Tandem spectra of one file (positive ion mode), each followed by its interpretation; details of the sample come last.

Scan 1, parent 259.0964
+, up to 10%: 84.958, 113.062, 128.063, 134.999, 136.929, 152.952, 161.023 [C9H5O3+ loss of C6H10O], 175.087, 177.060, 189.053 [C11H9O3+ loss of C4H6O], 190.966, 198.920, 201.053 [C12H9O3+ loss of C3H6O], 203.045, 205.051 [C11H9O4+ loss of C4H6], 206.050, 211.071, 213.056 [C13H9O3+ loss of C2H6O], 217.050 [C12H9O4+ loss of C3H6], 218.049, 219.939, 222.977, 226.063, 227.069 [C14H11O3+ loss of CH4O], 230.048, 234.937, 237.953, 239.912, 239.941, 242.871, 244.074, 249.028, 252.947, 253.946
++, 10 to 30%: 229.050 [C13H9O4+ loss of C2H6]
++++, over 70%: 259.095 [C15H15O4+ precursor]
Annotation: The ion is C15H15O4+. Class: Coumarins and derivatives. RT = 8.7 min.
Ranked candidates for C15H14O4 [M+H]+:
  5-Methoxyseselin, COc1cc2c(c3oc(=O)ccc13)C=CC(C)(C)O2 10%
  3-methoxy-8,8-dimethylpyrano[2,3-f]chromen-2-one, COc1cc2ccc3c(c2oc1=O)C=CC(C)(C)O3 6%
  Alloxanthoxyletin, COc1cc2oc(=O)ccc2c2c1C=CC(C)(C)O2 5%
  not listed 79%

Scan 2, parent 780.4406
+, up to 10%: 125.069, 159.093 [C10H11N2+], 169.096 [C8H13N2O2+], 200.103 [C8H14N3O3+], 257.148, 271.140, 285.141, 301.162, 339.201, 355.179, 369.224, 384.220, 398.228, 452.286, 468.256, 483.239, 510.305, 511.311, 525.285, 526.280, 554.274, 568.322, 581.340, 582.348, 596.313, 638.372, 639.360, 652.382, 667.358, 668.365, 709.403 [C36H53N8O7+ loss of C3H5NO], 752.446 [C38H58N9O7+ loss of CO]
++, 10 to 30%: 256.143 [C15H18N3O+], 284.139 [C16H18N3O2+], 397.224
++++, over 70%: 780.441 [C39H58N9O8+ precursor]
Annotation: Ion C39H58N9O8+, likely [M+H]+ of C39H57N9O8; structure open. Class: Carboxylic acids and derivatives. RT = 4.7 min

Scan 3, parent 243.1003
+, up to 10%: 132.054, 143.014, 145.100 [C11H13+ loss of C4H2O3], 147.045, 155.063, 155.086 [C12H11+ loss of C3H4O3], 158.107, 159.043 [C10H7O2+ loss of C5H8O], 160.044, 161.064, 162.099, 167.089, 171.043 [C11H7O2+ loss of C4H8O], 173.060 [C11H9O2+ loss of C4H6O], 186.068, 187.041, 190.057, 194.062, 200.107, 200.130, 210.073, 213.055 [C13H9O3+ loss of C2H6], 215.057, 218.996, 221.100, 223.850, 224.161, 227.087, 230.928, 231.162, 239.938
++, 10 to 30%: 131.048 [C9H7O+ loss of C6H8O2], 175.038 [C10H7O3+ loss of C5H8], 189.053 [C11H9O3+ loss of C4H6], 201.054 [C12H9O3+ loss of C3H6]
++++, over 70%: 243.101 [C15H15O3+ precursor]
Annotation: The ion is C15H15O3+. Class: Coumarins and derivatives. RT = 6.1 min

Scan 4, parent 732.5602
+, up to 10%: 126.091, 219.207, 245.225, 262.251 [C18H32N+], 263.235 [C18H31O+], 263.257, 263.332, 264.230, 272.258, 281.270, 298.226, 299.274, 307.934, 314.270, 316.283, 317.294, 386.286, 516.467, 534.482, 535.491, 553.413, 554.505, 555.474, 570.405, 570.665, 572.374, 714.556, 729.488, 732.556 [C40H78NO10+ precursor]
++, 10 to 30%: 280.262 [C18H34NO+], 298.271, 553.500 [C38H65O2+ loss of C2H13NO8], 572.516
+++, 30 to 70%: 552.495 [C34H66NO4+ loss of C6H12O6], 571.512
++++, over 70%: 570.508 [C34H68NO5+ loss of C6H10O5]
Annotation: Ion C40H78NO10+, likely [M+H]+ of C40H77NO10; structure open. Class: Sphingolipids. RT = 11.3 min

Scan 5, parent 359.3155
+, up to 10%: 75.044, 77.032, 81.070 [C6H9+], 95.083, 97.101, 98.103, 111.116 [C8H15+], 113.129, 123.116, 124.120, 125.090, 127.150, 137.107, 149.056, 153.162, 155.173, 165.167, 179.178, 193.191, 197.228, 219.865, 249.259 [C18H33+ loss of C3H10O4], 249.282, 250.260, 258.079, 285.273, 300.846, 359.318 [C21H43O4+ precursor]
++, 10 to 30%: 83.085 [C6H11+], 85.100 [C6H13+], 109.100 [C8H13+], 137.132 [C10H17+], 268.273, 342.310
++++, over 70%: 267.267 [C18H35O+ loss of C3H8O3], 341.306 [C21H41O3+ loss of H2O]
Annotation: The ion is C21H43O4+. Class: Glycerolipids. RT = 10.4 min

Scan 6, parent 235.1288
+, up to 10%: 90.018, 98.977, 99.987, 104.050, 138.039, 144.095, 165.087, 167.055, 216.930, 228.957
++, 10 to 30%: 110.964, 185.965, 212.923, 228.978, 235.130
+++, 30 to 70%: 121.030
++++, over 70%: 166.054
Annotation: No annotation. RT = 5.4 min

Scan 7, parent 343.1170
+, up to 10%: 81.028, 130.045, 132.959, 133.061, 163.069, 165.081, 168.040, 181.013 [C8H5O5+ loss of C11H14O], 186.060, 238.059, 244.876, 252.871, 255.066 [C15H11O4+ loss of C4H8O2], 260.921, 268.062, 281.083 [C17H13O4+ loss of C2H6O2], 282.092, 283.093, 285.078 [C16H13O5+ loss of C3H6O], 286.077, 289.910, 290.910, 297.079, 298.044, 308.920, 309.074 [C18H13O5+ loss of CH6O], 310.082, 311.097, 314.074, 327.089 [C18H15O6+ loss of CH4], 327.922, 328.091, 328.869
++, 10 to 30%: 299.092 [C17H15O5+ loss of C2H4O], 313.073 [C17H13O6+ loss of C2H6]
++++, over 70%: 343.117 [C19H19O6+ precursor]
Annotation: [M+H]+ of C19H18O6: Scutellarein tetramethyl ether, COc1ccc(-c2cc(=O)c3c(OC)c(OC)c(OC)cc3o2)cc1, or an isomer much like it. Class: Flavonoids. RT = 5.3 min.
Ranked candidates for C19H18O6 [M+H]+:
  Scutellarein tetramethyl ether, COc1ccc(-c2cc(=O)c3c(OC)c(OC)c(OC)cc3o2)cc1 48%
  not listed 52%

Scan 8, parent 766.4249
+, up to 10%: 125.071 [C6H9N2O+], 143.083, 159.091 [C10H11N2+], 200.101, 226.120, 238.121, 257.150, 258.124 [C14H16N3O2+], 271.178, 285.145, 299.173, 356.178, 426.213, 440.267, 469.270, 483.251, 483.285, 497.250, 511.303, 539.301, 554.274, 582.306, 596.326, 610.335, 611.336, 639.367, 653.346 [C37H45N6O5+ loss of CH11N3O3], 668.353, 695.399, 738.429 [C37H56N9O7+ loss of CO]
++, 10 to 30%: 256.145 [C15H18N3O+], 284.139 [C16H18N3O2+], 468.260, 667.355 [C33H47N8O7+ loss of C5H9NO]
+++, 30 to 70%: 355.177
++++, over 70%: 766.426 [C38H56N9O8+ precursor]
Annotation: Ion C38H56N9O8+, likely [M+H]+ of C38H55N9O8; structure open. Class: Carboxylic acids and derivatives. RT = 4.3 min

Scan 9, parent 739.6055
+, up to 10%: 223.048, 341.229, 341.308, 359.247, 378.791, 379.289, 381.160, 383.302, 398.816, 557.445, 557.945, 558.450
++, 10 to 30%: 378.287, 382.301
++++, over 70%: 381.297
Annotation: The ion is C42H84NaO8+. RT = 10.4 min

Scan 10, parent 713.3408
+, up to 10%: 125.072 [C6H9N2O+], 126.052, 132.081 [C9H10N+], 160.097, 167.118 [C9H15N2O+], 171.060 [C3H11N2O6+], 195.109, 212.138, 256.144 [C15H18N3O+], 262.120, 284.140 [C16H18N3O2+], 305.076, 306.161 [C19H20N3O+], 325.109, 337.102, 353.196, 355.117, 370.188, 376.148, 381.192, 398.221, 500.269, 528.261, 585.292, 586.290, 588.308, 589.289, 614.318, 616.271 [C33H38N5O7+ loss of C4H7N3], 642.303 [C34H40N7O6+ loss of C3H5NO], 643.319 [C35H43N6O6+ loss of C2H2N2O], 686.347, 687.354
++, 10 to 30%: 159.091 [C10H11N2+], 685.344 [C36H45N8O6+ loss of CO]
++++, over 70%: 713.340 [C37H45N8O7+ precursor]
Annotation: Ion C37H45N8O7+, likely [M+H]+ of C37H44N8O7; structure open. Class: Carboxylic acids and derivatives. RT = 3.9 min.
Ranked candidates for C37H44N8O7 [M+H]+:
  CC1NC(=O)CNC(=O)CNC(=O)C(Cc2ccccc2)NC(=O)C(Cc2c[nH]c3ccccc23)NC(=O)C2CCCN2C(=O)C2CCCN2C1=O (in silico) 21%
  not listed 79%

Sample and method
Organism: Citrus sinensis
Instrument: maXis 4G
Preparation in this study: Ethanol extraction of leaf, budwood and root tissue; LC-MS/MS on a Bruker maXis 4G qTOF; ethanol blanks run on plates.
Genotype: rootstock Swingle
Material: Budwood
Health: Sick
Setting: orchard grove
Extract: ethanol
Strain: Valencia scion
Disease rating: 5
Study: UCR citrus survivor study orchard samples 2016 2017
